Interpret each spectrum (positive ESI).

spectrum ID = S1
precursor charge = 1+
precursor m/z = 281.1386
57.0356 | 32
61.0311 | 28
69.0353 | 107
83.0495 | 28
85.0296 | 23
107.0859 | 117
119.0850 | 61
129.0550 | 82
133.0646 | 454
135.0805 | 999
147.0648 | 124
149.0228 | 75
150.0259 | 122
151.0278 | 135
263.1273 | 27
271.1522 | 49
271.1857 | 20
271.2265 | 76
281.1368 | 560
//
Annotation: The ion is C15H21O5+. It comes off at 0.7 min.
Fragment ions: m/z 281.1368 C15H21O5+ precursor; m/z 149.0228 C8H5O3+ loss of C7H16O2; m/z 147.0648 C6H11O4+ loss of C9H10O; m/z 135.0805 C9H11O+ loss of C6H10O4; m/z 133.0646 C9H9O+ loss of C6H12O4; m/z 129.0550 C6H9O3+ loss of C9H12O2; m/z 119.0850 C9H11+ loss of C6H10O5; m/z 107.0859 C8H11+ loss of C7H10O5

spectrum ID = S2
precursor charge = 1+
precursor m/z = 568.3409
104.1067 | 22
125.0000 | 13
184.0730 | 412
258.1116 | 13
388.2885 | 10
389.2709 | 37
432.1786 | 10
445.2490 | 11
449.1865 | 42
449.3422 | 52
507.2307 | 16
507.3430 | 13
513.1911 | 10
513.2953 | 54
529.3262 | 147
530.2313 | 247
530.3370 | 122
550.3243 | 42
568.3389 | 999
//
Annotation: Level 3: LPC 22:6 | C30H50NO7P | [M+H]+. The chain is known only by its carbons and double bonds. It comes off at 1.3 min.
Fragment ions: m/z 568.3389 C30H51NO7P+ precursor; m/z 529.3262 C28H50O7P+ loss of C2HN; m/z 513.2953 C27H46O7P+ loss of C3H5N; m/z 184.0730 C5H15NO4P+; m/z 104.1067 C5H14NO+

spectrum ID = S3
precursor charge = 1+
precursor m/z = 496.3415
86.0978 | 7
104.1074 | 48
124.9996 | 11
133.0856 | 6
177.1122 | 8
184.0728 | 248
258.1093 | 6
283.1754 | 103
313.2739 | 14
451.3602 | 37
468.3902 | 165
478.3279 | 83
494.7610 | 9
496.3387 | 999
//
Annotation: Fragments are those of a lysophosphatidylcholine. Mass fits LPC 16:0, C24H50NO7P, as [M+H]+. The spectrum gives chain length, not branching or attachment site. It comes off at 1.6 min.
Fragment ions: m/z 496.3387 C24H51NO7P+ precursor; m/z 478.3279 C24H49NO6P+ loss of H2O; m/z 313.2739 C19H37O3+ loss of C5H14NO4P; m/z 184.0728 C5H15NO4P+; m/z 124.9996 C2H6O4P+; m/z 104.1074 C5H14NO+

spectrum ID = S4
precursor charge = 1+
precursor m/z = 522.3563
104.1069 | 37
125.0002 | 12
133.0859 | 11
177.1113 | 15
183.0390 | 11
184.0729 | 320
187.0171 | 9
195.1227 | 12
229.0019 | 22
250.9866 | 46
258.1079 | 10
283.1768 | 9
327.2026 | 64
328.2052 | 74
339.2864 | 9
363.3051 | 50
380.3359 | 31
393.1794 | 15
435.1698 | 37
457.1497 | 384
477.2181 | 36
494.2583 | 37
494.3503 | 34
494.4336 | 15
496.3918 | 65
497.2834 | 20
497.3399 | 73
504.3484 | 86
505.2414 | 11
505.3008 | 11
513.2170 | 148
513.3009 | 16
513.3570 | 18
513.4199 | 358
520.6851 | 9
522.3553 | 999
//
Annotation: Level 3: LPC 18:1 | C26H52NO7P | [M+H]+. It comes off at 1.7 min.
Fragment ions: m/z 522.3553 C26H53NO7P+ precursor; m/z 184.0729 C5H15NO4P+; m/z 104.1069 C5H14NO+

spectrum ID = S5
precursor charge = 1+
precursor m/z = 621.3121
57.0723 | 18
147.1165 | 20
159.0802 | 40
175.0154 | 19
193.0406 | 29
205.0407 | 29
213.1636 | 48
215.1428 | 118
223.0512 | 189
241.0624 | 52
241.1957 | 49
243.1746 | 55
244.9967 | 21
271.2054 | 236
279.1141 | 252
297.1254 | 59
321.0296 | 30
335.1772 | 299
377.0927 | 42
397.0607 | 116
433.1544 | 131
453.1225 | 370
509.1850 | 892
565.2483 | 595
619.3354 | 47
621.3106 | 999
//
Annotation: Ion C33H51O7P2+, likely [M+H]+ of C33H50O7P2; structure open. It comes off at 4.6 min.
Fragment ions: m/z 621.3106 C33H51O7P2+ precursor; m/z 565.2483 C29H43O7P2+ loss of C4H8; m/z 509.1850 C25H35O7P2+ loss of C8H16; m/z 453.1225 C21H27O7P2+ loss of C12H24; m/z 433.1544 C19H31O7P2+ loss of C14H20; m/z 397.0607 C17H19O7P2+; m/z 377.0927 C15H23O7P2+; m/z 279.1141 C15H20O3P+; m/z 271.2054 C19H27O+; m/z 243.1746 C17H23O+; m/z 241.1957 C18H25+; m/z 241.0624 C11H14O4P+; m/z 223.0512 C11H12O3P+; m/z 215.1428 C15H19O+; m/z 213.1636 C16H21+; m/z 159.0802 C11H11O+
Chance of each structure for C33H50O7P2 [M+H]+: CC(C)(C)c1ccc(OP2OCC3(CO2)COP(=O)(Oc2ccc(C(C)(C)C)cc2C(C)(C)C)OC3)c(C(C)(C)C)c1 30%; CC(C)(C)c1ccc(OP2(=O)OCC3(CO2)COP(=O)(c2ccc(C(C)(C)C)cc2C(C)(C)C)OC3)c(C(C)(C)C)c1 (in silico) 4%; not listed 66%

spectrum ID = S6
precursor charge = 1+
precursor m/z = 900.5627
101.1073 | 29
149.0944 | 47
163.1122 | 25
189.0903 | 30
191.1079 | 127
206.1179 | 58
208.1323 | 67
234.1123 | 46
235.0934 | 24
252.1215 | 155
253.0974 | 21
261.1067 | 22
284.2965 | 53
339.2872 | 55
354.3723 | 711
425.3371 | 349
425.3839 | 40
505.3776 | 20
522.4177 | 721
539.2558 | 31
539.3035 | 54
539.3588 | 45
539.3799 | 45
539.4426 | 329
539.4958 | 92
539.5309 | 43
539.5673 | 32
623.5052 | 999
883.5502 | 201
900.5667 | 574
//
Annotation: Level 4: C47H83NO13P+. It comes off at 5.0 min.
Fragment ions: m/z 900.5667 C47H83NO13P+ precursor; m/z 883.5502 C47H82NO12P+•; m/z 539.3799 C27H55O10+; m/z 539.3588 C30H51O8+; m/z 425.3371 C22H50O5P+; m/z 354.3723 C23H48NO+; m/z 339.2872 C21H39O3+; m/z 252.1215 C13H18NO4+; m/z 234.1123 C13H16NO3+; m/z 208.1323 C12H18NO2+; m/z 206.1179 C12H16NO2+

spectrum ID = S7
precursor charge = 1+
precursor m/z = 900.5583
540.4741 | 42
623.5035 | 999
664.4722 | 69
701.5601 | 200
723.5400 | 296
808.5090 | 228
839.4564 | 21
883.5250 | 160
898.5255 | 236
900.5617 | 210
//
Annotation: The ion is C47H83NO13P+. Class: Glycerophospholipids. It comes off at 5.2 min.
Fragment ions: m/z 900.5617 C47H83NO13P+ precursor; m/z 808.5090 C44H75NO10P+ loss of C3H8O3; m/z 723.5400 C42H75O9+ loss of C5H8NO4P; m/z 701.5601 C44H78O4P+ loss of C3H5NO9; m/z 664.4722 C38H67NO6P+

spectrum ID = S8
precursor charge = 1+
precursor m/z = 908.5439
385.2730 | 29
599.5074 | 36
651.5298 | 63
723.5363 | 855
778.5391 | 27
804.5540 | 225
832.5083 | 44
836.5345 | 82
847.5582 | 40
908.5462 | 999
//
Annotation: Fragments are those of a phosphatidylserine. Mass fits PS 46:12, C52H78NO10P, as [M+H]+. Only the total of carbons and double bonds is known. It comes off at 5.4 min.
Fragment ions: m/z 908.5462 C52H79NO10P+ precursor; m/z 832.5083 C46H75NO10P+ loss of C6H4

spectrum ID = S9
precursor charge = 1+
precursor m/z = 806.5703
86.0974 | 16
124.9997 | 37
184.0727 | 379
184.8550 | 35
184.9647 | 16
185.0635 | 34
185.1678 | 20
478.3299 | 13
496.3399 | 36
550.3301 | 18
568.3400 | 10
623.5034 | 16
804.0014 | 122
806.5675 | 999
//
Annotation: PC 38:6, C46H80NO8P, [M+H]+; phosphatidylcholine by its class-specific fragments. It comes off at 6.0 min.
Fragment ions: m/z 806.5675 C46H81NO8P+ precursor; m/z 550.3301 C30H49NO6P+; m/z 184.0727 C5H15NO4P+; m/z 124.9997 C2H6O4P+; m/z 86.0974 C5H12N+

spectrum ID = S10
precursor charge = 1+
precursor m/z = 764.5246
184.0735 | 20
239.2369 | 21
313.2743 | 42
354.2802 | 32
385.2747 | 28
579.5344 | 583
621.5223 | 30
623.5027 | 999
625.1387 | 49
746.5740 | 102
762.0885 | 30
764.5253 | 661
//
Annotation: [M+H]+ of PE 38:6, C43H74NO8P (rule-based lipid annotation). Only the total of carbons and double bonds is known. It comes off at 6.3 min.
Fragment ions: m/z 764.5253 C43H75NO8P+ precursor; m/z 623.5027 C41H67O4+ loss of C2H8NO4P; m/z 579.5344 C37H71O4+ loss of C6H4NO4P; m/z 313.2743 C19H37O3+

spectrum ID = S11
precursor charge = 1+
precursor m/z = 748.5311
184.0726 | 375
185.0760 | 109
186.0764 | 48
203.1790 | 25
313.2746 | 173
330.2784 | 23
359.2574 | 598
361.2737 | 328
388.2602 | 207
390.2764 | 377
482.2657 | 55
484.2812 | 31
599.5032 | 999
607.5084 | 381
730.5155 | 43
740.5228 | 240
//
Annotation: The ion is C43H75NO7P+. It comes off at 6.3 min.
Fragment ions: m/z 730.5155 C43H73NO6P+ loss of H2O; m/z 607.5084 C41H67O3+ loss of C2H8NO4P; m/z 599.5032 C39H67O4+ loss of C4H8NO3P; m/z 482.2657 C25H41NO6P+; m/z 388.2602 C20H39NO4P+; m/z 361.2737 C23H37O3+; m/z 359.2574 C23H35O3+; m/z 313.2746 C19H37O3+; m/z 184.0726 C5H15NO4P+

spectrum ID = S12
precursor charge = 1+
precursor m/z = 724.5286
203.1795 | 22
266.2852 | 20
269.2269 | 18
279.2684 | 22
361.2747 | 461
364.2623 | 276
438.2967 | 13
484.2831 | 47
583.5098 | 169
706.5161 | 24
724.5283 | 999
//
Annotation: The ion is C41H75NO7P+. Class: Glycerophospholipids. It comes off at 6.6 min.
Fragment ions: m/z 724.5283 C41H75NO7P+ precursor; m/z 706.5161 C41H73NO6P+ loss of H2O; m/z 583.5098 C39H67O3+ loss of C2H8NO4P; m/z 484.2831 C25H43NO6P+; m/z 361.2747 C23H37O3+; m/z 279.2684 C19H35O+; m/z 266.2852 C18H36N+; m/z 203.1795 C15H23+

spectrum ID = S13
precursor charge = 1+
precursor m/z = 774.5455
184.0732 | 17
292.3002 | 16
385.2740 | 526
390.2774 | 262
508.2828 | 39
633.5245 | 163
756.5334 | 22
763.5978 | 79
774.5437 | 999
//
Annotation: The ion is C45H77NO7P+. Class: Glycerophospholipids. It comes off at 6.6 min.
Fragment ions: m/z 774.5437 C45H77NO7P+ precursor; m/z 756.5334 C45H75NO6P+ loss of H2O; m/z 633.5245 C43H69O3+ loss of C2H8NO4P; m/z 508.2828 C27H43NO6P+; m/z 385.2740 C25H37O3+

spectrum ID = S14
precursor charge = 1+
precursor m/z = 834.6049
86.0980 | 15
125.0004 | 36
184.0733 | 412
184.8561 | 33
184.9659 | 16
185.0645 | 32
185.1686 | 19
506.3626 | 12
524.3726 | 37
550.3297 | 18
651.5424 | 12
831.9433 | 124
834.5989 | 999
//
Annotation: PC 40:6, C48H84NO8P, [M+H]+; phosphatidylcholine by its class-specific fragments. It comes off at 6.6 min.
Fragment ions: m/z 834.5989 C48H85NO8P+ precursor; m/z 550.3297 C30H49NO6P+; m/z 184.0733 C5H15NO4P+; m/z 125.0004 C2H6O4P+

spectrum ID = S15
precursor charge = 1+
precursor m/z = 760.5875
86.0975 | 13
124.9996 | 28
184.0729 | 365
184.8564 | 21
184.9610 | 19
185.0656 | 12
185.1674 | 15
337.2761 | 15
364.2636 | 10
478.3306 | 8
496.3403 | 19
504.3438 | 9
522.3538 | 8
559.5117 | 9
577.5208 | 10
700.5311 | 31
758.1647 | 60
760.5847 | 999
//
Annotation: Lipid: PC 34:1 (C42H82NO8P, [M+H]+). It comes off at 6.7 min.
Fragment ions: m/z 760.5847 C42H83NO8P+ precursor; m/z 700.5311 C39H75NO7P+ loss of C3H8O; m/z 496.3403 C24H51NO7P+; m/z 184.0729 C5H15NO4P+; m/z 124.9996 C2H6O4P+

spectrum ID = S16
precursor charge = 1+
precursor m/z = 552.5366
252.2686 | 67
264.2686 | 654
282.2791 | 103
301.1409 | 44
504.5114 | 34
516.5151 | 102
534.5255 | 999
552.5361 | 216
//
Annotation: [M+H]+ of Cer 18:1;O2/17:0, C35H69NO3 (rule-based lipid annotation). Double-bond positions are not determined. It comes off at 7.0 min.
Fragment ions: m/z 552.5361 C35H70NO3+ precursor; m/z 534.5255 C35H68NO2+ loss of H2O; m/z 516.5151 C35H66NO+ loss of 2 H2O; m/z 282.2791 C18H36NO+; m/z 264.2686 C18H34N+; m/z 252.2686 C17H34N+

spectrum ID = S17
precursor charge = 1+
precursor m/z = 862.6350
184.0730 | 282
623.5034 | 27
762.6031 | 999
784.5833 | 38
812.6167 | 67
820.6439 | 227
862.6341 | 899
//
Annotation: Ion C50H89NO8P+, likely [M+H]+ of C50H88NO8P; structure open. Class: Glycerophospholipids. It comes off at 7.1 min.
Fragment ions: m/z 862.6341 C50H89NO8P+ precursor; m/z 812.6167 C46H87NO8P+ loss of C4H2; m/z 184.0730 C5H15NO4P+

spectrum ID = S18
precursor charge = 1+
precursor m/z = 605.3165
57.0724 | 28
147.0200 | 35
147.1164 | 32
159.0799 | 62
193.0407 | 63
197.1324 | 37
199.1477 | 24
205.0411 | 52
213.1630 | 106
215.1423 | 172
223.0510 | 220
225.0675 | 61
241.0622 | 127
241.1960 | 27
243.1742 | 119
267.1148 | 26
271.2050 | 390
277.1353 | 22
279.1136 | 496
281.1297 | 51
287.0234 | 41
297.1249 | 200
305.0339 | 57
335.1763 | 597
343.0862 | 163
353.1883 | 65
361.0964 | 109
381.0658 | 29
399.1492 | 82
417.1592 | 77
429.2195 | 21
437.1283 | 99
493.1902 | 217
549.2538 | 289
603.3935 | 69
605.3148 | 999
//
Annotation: Level 3: C33H50O6P2 | [M+H]+ | Bis (2,4-di-tert-butylphenyl) pentaerythritol diphosphite or isomer | CC(C)(C)c1ccc(OP2OCC3(CO2)COP(Oc2ccc(C(C)(C)C)cc2C(C)(C)C)OC3)c(C(C)(C)C)c1. It comes off at 7.2 min.
Fragment ions: m/z 605.3148 C33H51O6P2+ precursor; m/z 279.1136 C15H20O3P+; m/z 271.2050 C19H27O+; m/z 243.1742 C17H23O+; m/z 223.0510 C11H12O3P+; m/z 215.1423 C15H19O+; m/z 213.1630 C16H21+; m/z 159.0799 C11H11O+

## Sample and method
Run type: pooled QC
Dataset: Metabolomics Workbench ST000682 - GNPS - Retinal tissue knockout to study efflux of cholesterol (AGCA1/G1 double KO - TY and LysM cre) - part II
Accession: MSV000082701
